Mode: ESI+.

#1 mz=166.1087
125.0823:999[C5H9N4+ loss of C2H3N] 166.1089:330[C7H12N5+ precursor] 149.0822:170[C7H9N4+ loss of NH3] 124.0871:49[C6H10N3+ loss of CH2N2] 84.0558:13
Interpretation: Composition C7H12N5+; not identified further. (p = 1.00). Eluted at 11.5 min.

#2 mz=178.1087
137.0823:999[C6H9N4+ loss of C2H3N] 161.0824:852[C8H9N4+ loss of NH3] 178.1088:646[C8H12N5+ precursor] 95.0605:302[C5H7N2+ loss of C3H5N3] 136.0870:216[C7H10N3+ loss of CH2N2] 110.0714:214[C5H8N3+ loss of C3H4N2] 96.0557:205[C4H6N3+ loss of C4H6N2] 120.0558:179[C6H6N3+ loss of C2H6N2] 151.0978:69[C7H11N4+ loss of HCN] 122.0713:61[C6H8N3+ loss of C2H4N2] 124.0871:60[C6H10N3+ loss of C2H2N2] 121.0635:40 93.0449:33 154.0974:32 138.0901:31 109.0763:31 135.0667:30 98.0715:27 149.0827:25 134.0715:24 81.0451:23 138.0664:22
Interpretation: Composition C8H12N5+; not identified further. (p = 1.00). Eluted at 11.8 min.

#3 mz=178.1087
137.0823:999[C6H9N4+ loss of C2H3N] 161.0824:927[C8H9N4+ loss of NH3] 178.1087:683[C8H12N5+ precursor] 95.0605:325[C5H7N2+ loss of C3H5N3] 110.0715:191[C5H8N3+ loss of C3H4N2] 136.0871:191[C7H10N3+ loss of CH2N2] 96.0557:188[C4H6N3+ loss of C4H6N2] 120.0558:154[C6H6N3+ loss of C2H6N2] 151.0980:72[C7H11N4+ loss of HCN] 122.0714:71[C6H8N3+ loss of C2H4N2] 124.0870:60[C6H10N3+ loss of C2H2N2] 121.0638:54 109.0761:40[C6H9N2+ loss of C2H3N3] 149.0820:40 98.0716:39 135.0667:34 134.0714:33 138.0900:28 154.0975:22 93.0450:22 112.0874:20 111.0922:20
Interpretation: Composition C8H12N5+; not identified further. (p = 1.00). Eluted at 11.7 min.

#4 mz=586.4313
311.2580:999[C19H35O3+] 551.3951:656[C32H55O7+ loss of H2O + NH3] 191.1068:540[C12H15O2+] 227.1281:365[C12H19O4+] 315.1794:359 163.1122:353[C11H15O+] 181.1225:344[C11H17O2+] 209.1171:272[C12H17O3+] 81.0701:263[C6H9+] 283.1551:239[C15H23O5+] 111.0444:227[C6H7O2+] 109.1012:209[C8H13+] 313.2734:206[C19H37O3+] 95.0856:196[C7H11+] 135.1169:166[C10H15+] 537.3753:164 121.1014:160 83.0857:134[C6H11+] 153.1277:132[C10H17O+] 107.0857:108[C8H11+] 145.1015:96[C11H13+] 93.0701:96[C7H9+]
Interpretation: Likely formula C32H56O8 ([M+NH4]+, ion C32H60NO8+). Likely class: Glycerolipids. (p = 0.98). Eluted at 11.4 min.

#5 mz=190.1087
149.0823:999[C7H9N4+ loss of C2H3N] 190.1087:415[C9H12N5+ precursor] 173.0824:253[C9H9N4+ loss of NH3] 150.0901:128[C7H10N4+•] 108.0559:118[C5H6N3+ loss of C4H6N2] 80.0498:116[C5H6N+] 132.0557:95[C7H6N3+ loss of C2H6N2] 163.0978:80[C8H11N4+ loss of HCN] 122.0712:79[C6H8N3+ loss of C3H4N2] 148.0868:75[C8H10N3+ loss of CH2N2] 124.0870:67[C6H10N3+ loss of C3H2N2] 107.0604:42[C6H7N2+ loss of C3H5N3] 110.0715:41[C5H8N3+ loss of C4H4N2] 81.0449:36 111.0791:34 85.0397:29 136.0866:28 147.0665:27 95.0603:23 108.0637:23 83.0605:20 167.0924:16
Interpretation: Composition C9H12N5+; not identified further. (p = 0.99). Eluted at 11.7 min.

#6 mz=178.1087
137.0823:999[C6H9N4+ loss of C2H3N] 161.0824:872[C8H9N4+ loss of NH3] 178.1087:657[C8H12N5+ precursor] 95.0605:328[C5H7N2+ loss of C3H5N3] 96.0557:203[C4H6N3+ loss of C4H6N2] 110.0714:203[C5H8N3+ loss of C3H4N2] 136.0871:202[C7H10N3+ loss of CH2N2] 120.0558:147[C6H6N3+ loss of C2H6N2] 151.0978:71[C7H11N4+ loss of HCN] 122.0714:70[C6H8N3+ loss of C2H4N2] 124.0870:64[C6H10N3+ loss of C2H2N2] 121.0637:45 135.0667:38 109.0760:35 98.0716:34 149.0829:32 134.0715:27 138.0901:25 138.0664:25 108.0560:23 93.0451:22 112.0871:22
Interpretation: Composition C8H12N5+; not identified further. (p = 1.00). Eluted at 11.5 min.

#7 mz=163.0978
122.0714:999[C6H8N3+ loss of C2H3N] 123.0791:978[C6H9N3+•] 82.0528:960 163.0980:891[C8H11N4+ precursor] 81.0450:612[C4H5N2+ loss of C4H6N2] 140.0819:363 136.0869:123[C7H10N3+ loss of HCN] 95.0604:85[C5H7N2+ loss of C3H4N2] 98.0714:65[C4H8N3+ loss of C4H3N] 146.0712:41[C8H8N3+ loss of NH3] 97.0760:24 121.0761:22 99.0553:22 120.0557:15 110.0714:13 105.0449:10
Interpretation: Composition C8H11N4+; not identified further. (p = 1.00). Eluted at 11.4 min.

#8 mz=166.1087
125.0823:999[C5H9N4+ loss of C2H3N] 166.1089:343[C7H12N5+ precursor] 149.0822:175[C7H9N4+ loss of NH3] 124.0871:56[C6H10N3+ loss of CH2N2] 84.0558:13
Interpretation: Composition C7H12N5+; not identified further. (p = 1.00). Eluted at 11.7 min.

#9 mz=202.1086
161.0824:999[C8H9N4+ loss of C2H3N] 202.1088:510[C10H12N5+ precursor] 179.0929:251 120.0557:180[C6H6N3+ loss of C4H6N2] 93.0449:73[C5H5N2+] 79.0293:62[C4H3N2+] 134.0714:60[C7H8N3+ loss of C3H4N2] 175.0981:56[C9H11N4+ loss of HCN] 162.0901:55 121.0634:33 95.0604:21 160.0869:19 119.0608:19 122.0717:18 81.0451:16 110.0714:14 185.0822:13 136.0870:12 149.0952:12 111.0550:12 144.0555:12 132.0553:12
Interpretation: Composition C10H12N5+; not identified further. (p = 0.99). Eluted at 11.7 min.

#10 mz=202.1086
161.0823:999[C8H9N4+ loss of C2H3N] 202.1089:465[C10H12N5+ precursor] 179.0929:239 120.0557:172[C6H6N3+ loss of C4H6N2] 93.0448:80[C5H5N2+] 79.0293:61[C4H3N2+] 162.0898:60 175.0983:55[C9H11N4+ loss of HCN] 134.0714:47[C7H8N3+ loss of C3H4N2] 121.0637:40 119.0607:23 81.0449:20 185.0820:20 95.0604:19 124.0872:17 83.0607:17 111.0551:16 122.0713:16 136.0870:13 187.0849:12 193.8923:11 123.0792:11
Interpretation: Composition C10H12N5+; not identified further. (p = 0.99). Eluted at 11.5 min.

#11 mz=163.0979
123.0792:999[C6H9N3+•] 82.0528:889 122.0714:884[C6H8N3+ loss of C2H3N] 163.0980:864[C8H11N4+ precursor] 81.0450:563[C4H5N2+ loss of C4H6N2] 140.0819:360 136.0870:125[C7H10N3+ loss of HCN] 95.0605:83[C5H7N2+ loss of C3H4N2] 98.0714:76[C4H8N3+ loss of C4H3N] 146.0710:28 121.0762:23 97.0763:22 110.0712:20 99.0554:19 120.0558:16 105.0448:15 83.0606:11 121.0636:11 107.0606:10
Interpretation: Composition C8H11N4+; not identified further. (p = 1.00). Eluted at 11.6 min.

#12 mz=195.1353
154.1089:999[C6H12N5+ loss of C2H3N] 178.1090:840[C8H12N5+ loss of NH3] 113.0823:385[C4H9N4+ loss of C4H6N2] 137.0823:341[C6H9N4+ loss of C2H6N2] 195.1358:319[C8H15N6+ precursor] 161.0824:248 149.0821:79[C7H9N4+ loss of CH6N2] 95.0606:63[C5H7N2+] 89.0597:59 179.0939:52 136.0872:46[C7H10N3+ loss of CH5N3] 111.0919:38 108.0558:33 112.0870:33 123.0665:33 110.0715:30 96.0557:29 152.1184:25 137.1073:23 153.0773:22 178.1335:22 150.0665:20
Interpretation: Composition C8H15N6+; not identified further. (p = 0.99). Eluted at 11.8 min.

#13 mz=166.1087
125.0823:999[C5H9N4+ loss of C2H3N] 166.1089:356[C7H12N5+ precursor] 149.0822:184[C7H9N4+ loss of NH3] 124.0871:68[C6H10N3+ loss of CH2N2] 84.0559:14
Interpretation: Composition C7H12N5+; not identified further. (p = 1.00). Eluted at 11.4 min.

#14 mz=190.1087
149.0823:999[C7H9N4+ loss of C2H3N] 190.1087:373[C9H12N5+ precursor] 173.0824:233[C9H9N4+ loss of NH3] 132.0557:129[C7H6N3+ loss of C2H6N2] 80.0497:127[C5H6N+] 148.0869:106[C8H10N3+ loss of CH2N2] 108.0556:105[C5H6N3+ loss of C4H6N2] 150.0900:101[C7H10N4+•] 122.0714:78[C6H8N3+ loss of C3H4N2] 124.0871:65[C6H10N3+ loss of C3H2N2] 163.0977:60[C8H11N4+ loss of HCN] 107.0605:53[C6H7N2+ loss of C3H5N3] 110.0715:50[C5H8N3+ loss of C4H4N2] 85.0397:31 111.0792:26 108.0636:25 81.0450:23 95.0604:23 147.0666:23 136.0870:22 83.0605:20 91.0293:20
Interpretation: Composition C9H12N5+; not identified further. (p = 0.99). Eluted at 11.6 min.

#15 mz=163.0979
122.0715:999[C6H8N3+ loss of C2H3N] 82.0528:980 123.0792:958[C6H9N3+•] 163.0980:895[C8H11N4+ precursor] 81.0450:598[C4H5N2+ loss of C4H6N2] 140.0820:387 136.0871:144[C7H10N3+ loss of HCN] 95.0605:96[C5H7N2+ loss of C3H4N2] 98.0714:76[C4H8N3+ loss of C4H3N] 146.0713:35 97.0764:32 121.0764:26 110.0714:23 120.0561:20 99.0554:19 105.0447:19 83.0606:15 107.0605:14 121.0636:12
Interpretation: Composition C8H11N4+; not identified further. (p = 1.00). Eluted at 11.7 min.

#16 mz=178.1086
137.0824:999[C6H9N4+ loss of C2H3N] 161.0824:876[C8H9N4+ loss of NH3] 178.1088:659[C8H12N5+ precursor] 95.0605:300[C5H7N2+ loss of C3H5N3] 136.0871:225[C7H10N3+ loss of CH2N2] 110.0715:219[C5H8N3+ loss of C3H4N2] 96.0557:203[C4H6N3+ loss of C4H6N2] 120.0558:177[C6H6N3+ loss of C2H6N2] 151.0979:71[C7H11N4+ loss of HCN] 124.0869:60[C6H10N3+ loss of C2H2N2] 122.0715:56[C6H8N3+ loss of C2H4N2] 135.0665:52[C6H7N4+ loss of C2H5N] 121.0639:38 93.0448:34 98.0715:29 138.0900:27 154.0978:26 81.0451:25 149.0823:24 83.0607:24 109.0762:22 111.0919:21
Interpretation: Composition C8H12N5+; not identified further. (p = 1.00). Eluted at 11.4 min.

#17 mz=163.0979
123.0792:999[C6H9N3+•] 82.0528:966 122.0715:960[C6H8N3+ loss of C2H3N] 163.0980:948[C8H11N4+ precursor] 81.0450:596[C4H5N2+ loss of C4H6N2] 140.0820:362 136.0871:142[C7H10N3+ loss of HCN] 95.0605:93[C5H7N2+ loss of C3H4N2] 98.0715:65[C4H8N3+ loss of C4H3N] 146.0715:34 121.0761:27 110.0716:25 99.0555:21 97.0762:21 120.0558:16 83.0606:14 105.0448:14
Interpretation: Composition C8H11N4+; not identified further. (p = 1.00). Eluted at 11.8 min.

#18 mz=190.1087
149.0822:999[C7H9N4+ loss of C2H3N] 190.1088:380[C9H12N5+ precursor] 173.0823:218[C9H9N4+ loss of NH3] 80.0497:132[C5H6N+] 150.0903:109[C7H10N4+•] 108.0560:104[C5H6N3+ loss of C4H6N2] 132.0558:96[C7H6N3+ loss of C2H6N2] 148.0868:89[C8H10N3+ loss of CH2N2] 124.0869:77[C6H10N3+ loss of C3H2N2] 122.0713:75[C6H8N3+ loss of C3H4N2] 163.0983:65[C8H11N4+ loss of HCN] 107.0602:46[C6H7N2+ loss of C3H5N3] 110.0713:39 81.0449:35 85.0397:33 147.0670:28 108.0631:19 167.0930:19 148.0747:19 83.0605:19 136.0869:18 95.0605:15
Interpretation: Composition C9H12N5+; not identified further. (p = 0.99). Eluted at 11.3 min.

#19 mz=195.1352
154.1089:999[C6H12N5+ loss of C2H3N] 178.1089:809[C8H12N5+ loss of NH3] 113.0822:383[C4H9N4+ loss of C4H6N2] 137.0823:335[C6H9N4+ loss of C2H6N2] 195.1359:271[C8H15N6+ precursor] 161.0824:249 149.0824:67[C7H9N4+ loss of CH6N2] 179.0930:56 95.0606:46[C5H7N2+] 89.0599:44 178.1339:30 136.0872:28 123.0667:25 108.0557:23 96.0558:22 152.1183:22 111.0917:19 112.0872:17 120.0560:17 122.0714:17 81.0450:16 124.0870:15
Interpretation: Composition C8H15N6+; not identified further. (p = 0.99). Eluted at 11.6 min.

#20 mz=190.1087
149.0823:999[C7H9N4+ loss of C2H3N] 190.1088:357[C9H12N5+ precursor] 173.0824:217[C9H9N4+ loss of NH3] 80.0497:111[C5H6N+] 150.0901:103[C7H10N4+•] 108.0557:89[C5H6N3+ loss of C4H6N2] 132.0559:77[C7H6N3+ loss of C2H6N2] 163.0980:65[C8H11N4+ loss of HCN] 122.0713:63[C6H8N3+ loss of C3H4N2] 148.0868:60[C8H10N3+ loss of CH2N2] 124.0869:55[C6H10N3+ loss of C3H2N2] 107.0606:49[C6H7N2+ loss of C3H5N3] 110.0713:33 85.0397:28 111.0792:28 81.0450:25 147.0670:23 108.0636:22 136.0870:19 95.0604:19 149.0232:16 123.0667:16
Interpretation: Composition C9H12N5+; not identified further. (p = 0.99). Eluted at 11.8 min.

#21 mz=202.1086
161.0824:999[C8H9N4+ loss of C2H3N] 202.1088:463[C10H12N5+ precursor] 179.0929:269 120.0557:194[C6H6N3+ loss of C4H6N2] 93.0449:77[C5H5N2+] 79.0294:61[C4H3N2+] 134.0715:57[C7H8N3+ loss of C3H4N2] 121.0638:51 162.0898:49 175.0973:46[C9H11N4+ loss of HCN] 95.0605:29 185.0818:23 119.0603:21 124.0868:19 122.0714:16 108.0559:16 111.0556:14 81.0449:14 167.1076:14 96.0446:13 86.0603:12 82.0653:11
Interpretation: Composition C10H12N5+; not identified further. (p = 0.99). Eluted at 11.5 min.

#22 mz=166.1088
125.0823:999[C5H9N4+ loss of C2H3N] 166.1090:310[C7H12N5+ precursor] 149.0823:174[C7H9N4+ loss of NH3] 124.0871:38 84.0558:13
Interpretation: Composition C7H12N5+; not identified further. (p = 1.00). Eluted at 11.7 min.

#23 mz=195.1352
154.1088:999[C6H12N5+ loss of C2H3N] 178.1089:840[C8H12N5+ loss of NH3] 113.0822:433[C4H9N4+ loss of C4H6N2] 137.0823:326[C6H9N4+ loss of C2H6N2] 161.0822:279 195.1359:279[C8H15N6+ precursor] 149.0820:74[C7H9N4+ loss of CH6N2] 179.0927:58 95.0604:48[C5H7N2+] 89.0599:43 111.0919:34 122.0713:32 96.0557:29 136.0870:28 110.0713:28 178.1343:27 112.0869:27 124.0869:25 123.0663:25 133.0864:24 120.0563:21 150.0662:21
Interpretation: Composition C8H15N6+; not identified further. (p = 0.99). Eluted at 11.7 min.

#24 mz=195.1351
154.1089:999[C6H12N5+ loss of C2H3N] 178.1089:863[C8H12N5+ loss of NH3] 113.0823:440[C4H9N4+ loss of C4H6N2] 137.0823:336[C6H9N4+ loss of C2H6N2] 161.0823:278 195.1361:235[C8H15N6+ precursor] 149.0826:110[C7H9N4+ loss of CH6N2] 89.0597:48 95.0604:46[C5H7N2+] 179.0927:44 123.0666:39 108.0559:36 96.0556:29 136.0871:27 112.0869:27 178.1343:27 111.0918:23 122.0716:22 120.0565:20 152.1187:20 137.1073:19 110.0714:19
Interpretation: Composition C8H15N6+; not identified further. (p = 0.99). Eluted at 11.4 min.

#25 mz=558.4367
313.2743:999[C19H37O3+] 523.3992:557[C31H55O6+ loss of H2O + NH3] 229.1437:507[C12H21O4+] 147.1170:461[C11H15+] 285.1693:257[C15H25O5+] 165.1278:254[C11H17O+] 81.0700:200[C6H9+] 95.0858:172[C7H11+] 109.1014:117[C8H13+] 123.1170:105[C9H15+] 85.1013:89[C6H13+] 105.0702:79[C8H9+] 175.1123:79[C12H15O+] 119.0856:71[C9H11+] 83.0856:67[C6H11+] 93.0699:63[C7H9+] 91.0543:62[C7H7+] 107.0855:62[C8H11+] 121.1013:61 317.9627:59 211.1331:56[C12H19O3+] 267.1580:54
Interpretation: Composition C31H60NO7+; not identified further. This ion alone may not settle the call. (p = 0.96). Eluted at 11.7 min.

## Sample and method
Source given for the study: environmental samples
Sample metadata: method: laboratory 1; extract: PPL solid-phase extraction; material: algae extract 45% in marine DOM
Data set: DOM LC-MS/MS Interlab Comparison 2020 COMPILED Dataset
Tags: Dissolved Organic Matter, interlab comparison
